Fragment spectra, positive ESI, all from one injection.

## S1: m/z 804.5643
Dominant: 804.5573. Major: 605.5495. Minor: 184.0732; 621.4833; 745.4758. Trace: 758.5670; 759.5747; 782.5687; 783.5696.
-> Unknown. Elutes at 388 s.

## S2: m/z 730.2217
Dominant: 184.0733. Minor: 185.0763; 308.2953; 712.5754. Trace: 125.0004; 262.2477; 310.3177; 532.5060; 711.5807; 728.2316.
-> Not annotated. Elutes at 380 s.

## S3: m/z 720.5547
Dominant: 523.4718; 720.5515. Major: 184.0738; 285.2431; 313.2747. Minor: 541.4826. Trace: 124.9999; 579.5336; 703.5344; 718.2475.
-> Lipid: PC 31:0 (C39H78NO8P, [M+H]+). Elutes at 392 s.
Assigned peaks: 720.5515: C39H79NO8P+ (precursor); 541.4826: C33H65O5+; 523.4718: C33H63O4+; 313.2747: C19H37O3+; 285.2431: C17H33O3+; 184.0738: C5H15NO4P+

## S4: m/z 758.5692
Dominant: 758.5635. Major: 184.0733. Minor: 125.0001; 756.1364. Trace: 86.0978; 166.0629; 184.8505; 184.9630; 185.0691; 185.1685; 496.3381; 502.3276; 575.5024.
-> Level 3: PC 34:2 | C42H80NO8P | [M+H]+. Elutes at 390 s.
Assigned peaks: 758.5635: C42H81NO8P+ (precursor); 496.3381: C24H51NO7P+; 184.0733: C5H15NO4P+; 125.0001: C2H6O4P+

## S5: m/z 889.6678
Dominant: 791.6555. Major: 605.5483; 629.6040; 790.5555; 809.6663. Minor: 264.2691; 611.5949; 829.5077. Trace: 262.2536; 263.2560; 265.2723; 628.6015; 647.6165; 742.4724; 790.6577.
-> Unknown. Elutes at 381 s.

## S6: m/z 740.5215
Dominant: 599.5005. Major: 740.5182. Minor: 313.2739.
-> Composition C41H75NO8P+; not identified further. Class: Glycerophospholipids. (p = 1.00). Elutes at 390 s.
Assigned peaks: 740.5182: C41H75NO8P+ (precursor); 599.5005: C39H67O4+; 313.2739: C19H37O3+

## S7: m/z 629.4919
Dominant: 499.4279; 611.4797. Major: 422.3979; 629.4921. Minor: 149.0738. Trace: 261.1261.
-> C35H69N2O5S+; most likely C35H68N2O5S as [M+H]+. No structure assigned. (p = 0.98). Elutes at 397 s.
Ranked candidates for C35H68N2O5S [M+H]+: CCCCCCCCCCCCCCCCCCCCCCCC(=O)SCCNC(=O)CCNC(=O)C(O)C(C)(C)CO (in silico): 11%; other: 89%
Assigned peaks: 629.4921: C35H69N2O5S+ (precursor); 611.4797: C35H67N2O4S+; 422.3979: C27H52NO2+; 149.0738: C5H13N2OS+

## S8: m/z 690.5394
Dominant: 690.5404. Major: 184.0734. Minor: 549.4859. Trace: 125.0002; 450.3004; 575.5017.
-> Lipid: PC O-30:1 (C38H76NO7P, [M+H]+). Elutes at 392 s.
Assigned peaks: 690.5404: C38H77NO7P+ (precursor); 549.4859: C35H65O4+; 184.0734: C5H15NO4P+

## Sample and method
Sample origin: Mus musculus
Run details: material: sciatic nerve; treatment: control diet; genotype: wild type; time: 36 weeks of age; strain: BL6 (C57BL/6J); method: QTOF positive mode
Study: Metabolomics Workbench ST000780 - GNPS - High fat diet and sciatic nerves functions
